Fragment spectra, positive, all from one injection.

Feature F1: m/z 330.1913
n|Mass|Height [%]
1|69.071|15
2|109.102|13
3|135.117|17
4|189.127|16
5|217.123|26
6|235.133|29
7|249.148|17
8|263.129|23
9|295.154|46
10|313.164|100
Likely formula C16H24O6 ([M+NH4]+, ion C16H28NO6+). Estimated probability 0.99. RT = 2.7 min.
Peaks:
69.071: C5H9+
109.102: C8H13+
135.117: C10H15+
189.127: C13H17O+
217.123: C14H17O2+
235.133: C14H19O3+ (C2H9NO3 lost)
263.129: C15H19O4+ (CH9NO2 lost)
313.164: C16H25O6+ (NH3 lost)

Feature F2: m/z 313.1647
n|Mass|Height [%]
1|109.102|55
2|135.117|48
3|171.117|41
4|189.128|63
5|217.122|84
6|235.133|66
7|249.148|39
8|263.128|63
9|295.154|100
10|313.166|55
Composition C16H25O6+; not identified further. Estimated probability 1.00. May be an in-source fragment of F1. RT = 2.8 min.
Peaks:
109.102: C8H13+
135.117: C10H15+
171.117: C13H15+
189.128: C13H17O+
217.122: C14H17O2+ (C2H8O4 lost)
235.133: C14H19O3+ (C2H6O3 lost)
249.148: C15H21O3+ (CH2O2 + H2O lost)
295.154: C16H23O5+ (H2O lost)
313.166: C16H25O6+ precursor

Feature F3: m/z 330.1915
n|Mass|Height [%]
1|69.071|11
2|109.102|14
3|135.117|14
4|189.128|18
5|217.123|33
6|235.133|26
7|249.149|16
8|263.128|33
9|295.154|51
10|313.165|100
Likely formula C16H24O6 ([M+NH4]+, ion C16H28NO6+). Estimated probability 0.99. RT = 2.8 min.
Peaks:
69.071: C5H9+
109.102: C8H13+
135.117: C10H15+
189.128: C13H17O+
217.123: C14H17O2+
235.133: C14H19O3+ (C2H9NO3 lost)
249.149: C15H21O3+ (CH7NO3 lost)
263.128: C15H19O4+ (CH9NO2 lost)
295.154: C16H23O5+ (H2O + NH3 lost)
313.165: C16H25O6+ (NH3 lost)

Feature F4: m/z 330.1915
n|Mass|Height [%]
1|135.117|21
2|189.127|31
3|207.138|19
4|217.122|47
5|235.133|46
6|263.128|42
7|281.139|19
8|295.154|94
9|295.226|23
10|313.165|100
Likely formula C16H24O6 ([M+NH4]+, ion C16H28NO6+). Estimated probability 0.99. RT = 2.8 min.
Peaks:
135.117: C10H15+
189.127: C13H17O+
207.138: C13H19O2+
217.122: C14H17O2+
235.133: C14H19O3+ (C2H9NO3 lost)
263.128: C15H19O4+ (CH9NO2 lost)
281.139: C15H21O5+ (CH7NO lost)
295.154: C16H23O5+ (H2O + NH3 lost)
313.165: C16H25O6+ (NH3 lost)

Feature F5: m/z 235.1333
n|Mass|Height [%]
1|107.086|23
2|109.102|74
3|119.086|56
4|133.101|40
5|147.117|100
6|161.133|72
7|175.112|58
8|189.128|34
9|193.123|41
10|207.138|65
Composition C14H19O3+; not identified further. Estimated probability 1.00. Possibly an in-source product of F4. RT = 2.9 min.
Peaks:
107.086: C8H11+
109.102: C8H13+
119.086: C9H11+
133.101: C10H13+
147.117: C11H15+ (C3H4O3 lost)
161.133: C12H17+ (C2H2O3 lost)
175.112: C12H15O+ (C2H4O2 lost)
189.128: C13H17O+ (CH2O2 lost)
193.123: C12H17O2+ (C2H2O lost)
207.138: C13H19O2+ (CO lost)

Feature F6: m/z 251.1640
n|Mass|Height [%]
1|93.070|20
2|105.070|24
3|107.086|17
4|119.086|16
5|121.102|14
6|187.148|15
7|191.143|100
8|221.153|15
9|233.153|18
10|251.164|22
Composition C15H23O3+; not identified further. Estimated probability 1.00. RT = 2.9 min.
Peaks:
93.070: C7H9+
105.070: C8H9+
107.086: C8H11+
119.086: C9H11+
121.102: C9H13+
187.148: C14H19+ (CH2O2 + H2O lost)
191.143: C13H19O+ (C2H4O2 lost)
221.153: C14H21O2+ (CH2O lost)
233.153: C15H21O2+ (H2O lost)
251.164: C15H23O3+ precursor

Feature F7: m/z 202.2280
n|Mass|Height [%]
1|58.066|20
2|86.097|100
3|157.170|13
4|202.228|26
Composition C11H28N3+; not identified further. Class: Organonitrogen compounds. Estimated probability 1.00. RT = 2.9 min.
Structure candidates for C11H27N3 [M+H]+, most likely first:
2,6,10-Trimethyl-2,6,10-triazaundecane, CN(C)CCCN(C)CCCN(C)C: 51%
none of these: 49%
Peaks:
58.066: C3H8N+
86.097: C5H12N+
157.170: C9H21N2+ (C2H7N lost)
202.228: C11H28N3+ precursor

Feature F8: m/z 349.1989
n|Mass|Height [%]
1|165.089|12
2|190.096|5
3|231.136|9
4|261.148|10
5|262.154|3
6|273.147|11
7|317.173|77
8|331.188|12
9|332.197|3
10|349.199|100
Likely formula C18H30O5 ([M+Na]+, ion C18H30NaO5+). Estimated probability 0.97. RT = 2.9 min.
Peaks:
165.089: C8H14NaO2+
231.136: C13H20NaO2+
261.148: C14H22NaO3+ (C4H8O2 lost)
273.147: C15H22NaO3+ (C3H8O2 lost)
317.173: C17H26NaO4+ (CH4O lost)
331.188: C18H28NaO4+ (H2O lost)
349.199: C18H30NaO5+ precursor

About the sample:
Organism: Croton thorelii
Mass spectrometer: Q Exactive
Method: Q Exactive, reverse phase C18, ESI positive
Material: leaves
Extract: ethyl acetate (100%)
Title: sdiv ecometabolomics toydataset
MassIVE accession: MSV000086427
